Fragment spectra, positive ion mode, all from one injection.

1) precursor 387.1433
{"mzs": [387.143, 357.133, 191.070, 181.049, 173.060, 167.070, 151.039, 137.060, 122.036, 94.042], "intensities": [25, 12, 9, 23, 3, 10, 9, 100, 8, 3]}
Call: Composition C21H23O7+; not identified further. Collision energy 27.5.
Assigned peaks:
  m/z 387.143 C21H23O7+ precursor
  m/z 357.133 C20H21O6+ loss of CH2O
  m/z 191.070 C11H11O3+
  m/z 181.049 C9H9O4+
  m/z 167.070 C9H11O3+
  m/z 151.039 C8H7O3+
  m/z 137.060 C8H9O2+

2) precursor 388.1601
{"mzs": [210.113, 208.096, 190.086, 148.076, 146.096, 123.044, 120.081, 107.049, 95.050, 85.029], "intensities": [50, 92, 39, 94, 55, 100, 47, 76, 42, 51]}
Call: Best ion formula, uncertain: C17H26NO9+. Collision energy 27.5.
Assigned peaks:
  m/z 210.113 C11H16NO3+
  m/z 208.096 C11H14NO3+
  m/z 190.086 C11H12NO2+
  m/z 148.076 C9H10NO+
  m/z 146.096 C10H12N+
  m/z 123.044 C7H7O2+
  m/z 120.081 C8H10N+
  m/z 107.049 C7H7O+
  m/z 95.050 C6H7O+
  m/z 85.029 C4H5O2+

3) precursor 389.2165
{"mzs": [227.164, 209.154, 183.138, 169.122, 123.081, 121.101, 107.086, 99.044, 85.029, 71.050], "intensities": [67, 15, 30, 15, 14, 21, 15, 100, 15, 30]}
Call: Ion C19H33O8+, likely [M+H]+ of C19H32O8; structure open. Collision energy 27.5.
Assigned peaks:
  m/z 227.164 C13H23O3+
  m/z 209.154 C13H21O2+
  m/z 183.138 C11H19O2+
  m/z 169.122 C10H17O2+
  m/z 123.081 C8H11O+
  m/z 121.101 C9H13+
  m/z 107.086 C8H11+
  m/z 99.044 C5H7O2+
  m/z 85.029 C4H5O2+
  m/z 71.050 C4H7O+

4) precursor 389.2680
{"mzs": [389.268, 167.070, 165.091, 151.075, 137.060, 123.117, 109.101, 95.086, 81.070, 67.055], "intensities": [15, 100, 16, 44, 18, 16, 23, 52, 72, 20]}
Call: Composition C24H37O4+; not identified further. Collision energy 27.5.
Assigned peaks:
  m/z 389.268 C24H37O4+ precursor
  m/z 167.070 C9H11O3+
  m/z 165.091 C10H13O2+
  m/z 151.075 C9H11O2+
  m/z 137.060 C8H9O2+
  m/z 123.117 C9H15+
  m/z 109.101 C8H13+
  m/z 95.086 C7H11+
  m/z 81.070 C6H9+
  m/z 67.055 C5H7+

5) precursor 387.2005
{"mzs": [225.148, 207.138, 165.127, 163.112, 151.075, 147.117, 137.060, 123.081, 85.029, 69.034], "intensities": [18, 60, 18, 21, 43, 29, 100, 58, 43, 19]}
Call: Composition C19H31O8+; not identified further. Collision energy 27.5.
Assigned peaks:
  m/z 225.148 C13H21O3+
  m/z 207.138 C13H19O2+
  m/z 165.127 C11H17O+
  m/z 163.112 C11H15O+
  m/z 151.075 C9H11O2+
  m/z 147.117 C11H15+
  m/z 137.060 C8H9O2+
  m/z 123.081 C8H11O+
  m/z 85.029 C4H5O2+
  m/z 69.034 C4H5O+

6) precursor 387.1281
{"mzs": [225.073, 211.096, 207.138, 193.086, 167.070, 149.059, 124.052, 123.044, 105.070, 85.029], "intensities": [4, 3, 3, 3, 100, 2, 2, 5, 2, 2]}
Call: Composition C17H23O10+; not identified further. Collision energy 27.5.
Assigned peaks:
  m/z 167.070 C9H11O3+
  m/z 123.044 C7H7O2+

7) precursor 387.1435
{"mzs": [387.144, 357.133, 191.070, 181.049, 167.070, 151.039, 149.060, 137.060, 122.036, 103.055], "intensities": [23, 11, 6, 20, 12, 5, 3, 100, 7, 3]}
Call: Composition C21H23O7+; not identified further. Collision energy 27.5.
Assigned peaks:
  m/z 387.144 C21H23O7+ precursor
  m/z 357.133 C20H21O6+ loss of CH2O
  m/z 191.070 C11H11O3+
  m/z 181.049 C9H9O4+
  m/z 167.070 C9H11O3+
  m/z 151.039 C8H7O3+
  m/z 137.060 C8H9O2+

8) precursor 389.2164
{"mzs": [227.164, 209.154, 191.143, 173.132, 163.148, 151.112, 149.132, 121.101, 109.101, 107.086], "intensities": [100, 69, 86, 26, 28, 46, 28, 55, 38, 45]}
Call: Ion C19H33O8+, likely [M+H]+ of C19H32O8; structure open. Collision energy 27.5.
Assigned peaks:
  m/z 227.164 C13H23O3+
  m/z 209.154 C13H21O2+
  m/z 191.143 C13H19O+
  m/z 173.132 C13H17+
  m/z 163.148 C12H19+
  m/z 151.112 C10H15O+
  m/z 149.132 C11H17+
  m/z 121.101 C9H13+
  m/z 109.101 C8H13+
  m/z 107.086 C8H11+

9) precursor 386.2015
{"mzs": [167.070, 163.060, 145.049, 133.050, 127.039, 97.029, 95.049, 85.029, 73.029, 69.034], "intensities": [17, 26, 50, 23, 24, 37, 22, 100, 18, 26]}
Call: Ion C15H32NO10+, likely [M+NH4]+ of C15H28O10; structure open. Collision energy 27.5.
Assigned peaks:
  m/z 167.070 C9H11O3+
  m/z 163.060 C6H11O5+
  m/z 145.049 C6H9O4+
  m/z 133.050 C5H9O4+
  m/z 127.039 C6H7O3+
  m/z 97.029 C5H5O2+
  m/z 95.049 C6H7O+
  m/z 85.029 C4H5O2+
  m/z 73.029 C3H5O2+
  m/z 69.034 C4H5O+

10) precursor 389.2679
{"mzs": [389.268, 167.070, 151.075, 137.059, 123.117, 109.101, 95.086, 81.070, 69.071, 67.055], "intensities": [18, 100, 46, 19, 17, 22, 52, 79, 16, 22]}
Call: Composition C24H37O4+; not identified further. Collision energy 27.5.
Assigned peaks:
  m/z 389.268 C24H37O4+ precursor
  m/z 167.070 C9H11O3+
  m/z 151.075 C9H11O2+
  m/z 137.059 C8H9O2+
  m/z 123.117 C9H15+
  m/z 109.101 C8H13+
  m/z 95.086 C7H11+
  m/z 81.070 C6H9+
  m/z 69.071 C5H9+
  m/z 67.055 C5H7+

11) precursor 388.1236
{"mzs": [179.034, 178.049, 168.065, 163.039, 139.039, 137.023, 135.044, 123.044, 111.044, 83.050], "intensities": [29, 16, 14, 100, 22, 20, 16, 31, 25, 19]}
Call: Ion C16H22NO10+, likely [M+NH4]+ of C16H18O10; structure open. Collision energy 27.5.
Assigned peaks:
  m/z 179.034 C9H7O4+
  m/z 178.049 C9H8NO3+
  m/z 168.065 C8H10NO3+
  m/z 163.039 C9H7O3+
  m/z 139.039 C7H7O3+
  m/z 137.023 C7H5O3+
  m/z 135.044 C8H7O2+
  m/z 123.044 C7H7O2+
  m/z 111.044 C6H7O2+
  m/z 83.050 C5H7O+

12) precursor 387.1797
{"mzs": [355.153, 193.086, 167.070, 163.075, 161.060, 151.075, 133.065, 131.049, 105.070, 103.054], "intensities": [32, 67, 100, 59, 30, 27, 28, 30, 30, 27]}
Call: Composition C22H27O6+; not identified further. Collision energy 27.5.
Assigned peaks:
  m/z 355.153 C21H23O5+ loss of CH4O
  m/z 193.086 C11H13O3+
  m/z 167.070 C9H11O3+
  m/z 163.075 C10H11O2+
  m/z 161.060 C10H9O2+
  m/z 151.075 C9H11O2+
  m/z 133.065 C9H9O+
  m/z 131.049 C9H7O+
  m/z 105.070 C8H9+
  m/z 103.054 C8H7+

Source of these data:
Study organism: Kadsura longipedunculata
Mass spectrometer: Q Exactive
Dataset: Reference metabolome of Kadsura longipedunculata, several tissues, redundant spectra removed
